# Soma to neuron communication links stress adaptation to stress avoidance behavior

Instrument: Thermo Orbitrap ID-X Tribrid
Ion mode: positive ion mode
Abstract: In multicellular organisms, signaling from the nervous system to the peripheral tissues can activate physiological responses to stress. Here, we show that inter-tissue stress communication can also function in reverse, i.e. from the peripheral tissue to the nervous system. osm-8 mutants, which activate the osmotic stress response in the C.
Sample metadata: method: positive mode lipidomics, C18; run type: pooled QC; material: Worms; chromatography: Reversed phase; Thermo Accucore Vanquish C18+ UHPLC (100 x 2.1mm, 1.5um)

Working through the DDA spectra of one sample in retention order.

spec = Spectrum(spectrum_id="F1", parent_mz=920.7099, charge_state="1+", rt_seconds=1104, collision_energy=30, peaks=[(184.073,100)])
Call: [M+H]+ of PC 46:5, C54H98NO8P (rule-based lipid annotation). Only the total of carbons and double bonds is known.
Peak formulas, by exact mass: 184.073 = C5H15NO4P+

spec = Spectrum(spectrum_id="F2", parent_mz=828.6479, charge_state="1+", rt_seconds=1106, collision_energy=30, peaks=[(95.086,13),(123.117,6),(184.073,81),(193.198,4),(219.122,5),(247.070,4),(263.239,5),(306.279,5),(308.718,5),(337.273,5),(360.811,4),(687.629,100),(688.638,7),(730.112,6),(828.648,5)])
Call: The ion is C47H91NO8P+. Class: Glycerophospholipids. Estimated probability 0.99.
Peak formulas, by exact mass: 828.648 = precursor; 687.629 = C45H83O4+; 337.273 = C21H37O3+; 306.279 = C20H36NO+; 219.122 = C10H19O5+; 184.073 = C5H15NO4P+; 123.117 = C9H15+; 95.086 = C7H11+

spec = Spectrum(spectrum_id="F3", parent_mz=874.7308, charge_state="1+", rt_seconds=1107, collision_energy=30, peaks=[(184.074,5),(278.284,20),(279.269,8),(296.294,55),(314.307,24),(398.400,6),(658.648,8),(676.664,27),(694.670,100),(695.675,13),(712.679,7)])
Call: Likely formula C50H99NO10 ([M+H]+, ion C50H100NO10+). Class: Sphingolipids. Estimated probability 0.98.
Peak formulas, by exact mass: 712.679 = C44H90NO5+; 694.670 = C44H88NO4+; 296.294 = C19H38NO+; 278.284 = C19H36N+

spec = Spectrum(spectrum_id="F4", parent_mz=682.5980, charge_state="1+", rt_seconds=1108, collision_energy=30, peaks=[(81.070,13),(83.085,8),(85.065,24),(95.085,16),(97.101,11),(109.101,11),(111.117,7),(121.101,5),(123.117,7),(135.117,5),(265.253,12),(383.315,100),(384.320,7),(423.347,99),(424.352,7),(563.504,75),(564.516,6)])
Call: Likely formula C41H76O6 ([M+NH4]+, ion C41H80NO6+). Class: Glycerolipids. Estimated probability 0.99.
Peak formulas, by exact mass: 563.504 = C36H67O4+; 423.347 = C26H47O4+; 383.315 = C23H43O4+; 135.117 = C10H15+; 123.117 = C9H15+; 121.101 = C9H13+; 111.117 = C8H15+; 109.101 = C8H13+; 97.101 = C7H13+; 95.085 = C7H11+; 85.065 = C5H9O+; 83.085 = C6H11+; 81.070 = C6H9+

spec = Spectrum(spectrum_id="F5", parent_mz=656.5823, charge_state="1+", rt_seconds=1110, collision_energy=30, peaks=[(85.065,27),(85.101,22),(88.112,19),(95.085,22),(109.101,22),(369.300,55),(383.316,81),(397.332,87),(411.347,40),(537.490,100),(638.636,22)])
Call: The ion is C39H78NO6+. Class: Glycerolipids. Estimated probability 0.99.
Peak formulas, by exact mass: 537.490 = C37H63NO+•; 411.347 = C25H47O4+; 369.300 = C22H41O4+; 109.101 = C8H13+; 95.085 = C7H11+; 85.101 = C6H13+; 85.065 = C5H9O+

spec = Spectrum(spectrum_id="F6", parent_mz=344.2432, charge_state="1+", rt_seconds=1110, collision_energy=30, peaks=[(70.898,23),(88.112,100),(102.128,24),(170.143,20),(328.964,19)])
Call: The ion is C18H34NO5+. Estimated probability 0.90.
Peak formulas, by exact mass: 102.128 = C6H16N+; 88.112 = C5H14N+

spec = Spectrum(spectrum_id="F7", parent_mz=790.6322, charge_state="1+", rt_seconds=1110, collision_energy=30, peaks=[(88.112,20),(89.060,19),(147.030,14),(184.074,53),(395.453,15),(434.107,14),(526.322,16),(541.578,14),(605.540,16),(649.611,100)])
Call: The ion is C44H89NO8P+. Class: Glycerophospholipids. Estimated probability 0.99.
Peak formulas, by exact mass: 649.611 = C42H81O4+; 184.074 = C5H15NO4P+; 88.112 = C5H14N+

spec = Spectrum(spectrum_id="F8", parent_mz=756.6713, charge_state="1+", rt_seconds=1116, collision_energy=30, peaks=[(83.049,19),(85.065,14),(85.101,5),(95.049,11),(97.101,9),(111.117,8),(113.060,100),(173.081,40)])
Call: Tentative composition C45H90NO7+. Estimated probability 0.71.
Peak formulas, by exact mass: 173.081 = C8H13O4+; 113.060 = C6H9O2+; 111.117 = C8H15+; 97.101 = C7H13+; 95.049 = C6H7O+; 85.101 = C6H13+; 85.065 = C5H9O+; 83.049 = C5H7O+

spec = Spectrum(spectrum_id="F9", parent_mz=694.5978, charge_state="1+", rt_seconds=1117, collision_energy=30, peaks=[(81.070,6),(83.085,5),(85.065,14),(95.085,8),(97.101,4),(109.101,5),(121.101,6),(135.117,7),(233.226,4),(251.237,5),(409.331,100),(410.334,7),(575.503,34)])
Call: Likely formula C42H76O6 ([M+NH4]+, ion C42H80NO6+). Class: Glycerolipids. Estimated probability 0.98.
Peak formulas, by exact mass: 575.503 = C37H67O4+; 409.331 = C25H45O4+; 251.237 = C17H31O+; 233.226 = C17H29+; 135.117 = C10H15+; 121.101 = C9H13+; 109.101 = C8H13+; 97.101 = C7H13+; 95.085 = C7H11+; 85.065 = C5H9O+; 83.085 = C6H11+; 81.070 = C6H9+

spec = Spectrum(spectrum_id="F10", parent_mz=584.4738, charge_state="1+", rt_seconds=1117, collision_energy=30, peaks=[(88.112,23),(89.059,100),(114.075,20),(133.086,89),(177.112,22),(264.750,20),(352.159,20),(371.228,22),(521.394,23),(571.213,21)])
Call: The ion is C30H66NO9+. Class: Organooxygen compounds. Estimated probability 0.97.
Peak formulas, by exact mass: 371.228 = C16H35O9+; 177.112 = C8H17O4+; 133.086 = C6H13O3+; 89.059 = C4H9O2+

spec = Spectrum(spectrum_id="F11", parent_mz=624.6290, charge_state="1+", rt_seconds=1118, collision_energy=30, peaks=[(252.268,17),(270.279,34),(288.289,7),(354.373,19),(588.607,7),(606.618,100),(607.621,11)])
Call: Likely formula C40H81NO3 ([M+H]+, ion C40H82NO3+). Class: Sphingolipids. Estimated probability 0.99.
Peak formulas, by exact mass: 606.618 = C40H80NO2+; 588.607 = C40H78NO+; 354.373 = C23H48NO+; 288.289 = C17H38NO2+; 270.279 = C17H36NO+; 252.268 = C17H34N+

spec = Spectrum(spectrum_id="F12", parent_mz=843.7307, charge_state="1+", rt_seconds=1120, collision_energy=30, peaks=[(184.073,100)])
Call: Level 3: SM 44:1;O2 | C49H99N2O6P | [M+H]+.
Peak formulas, by exact mass: 184.073 = C5H15NO4P+
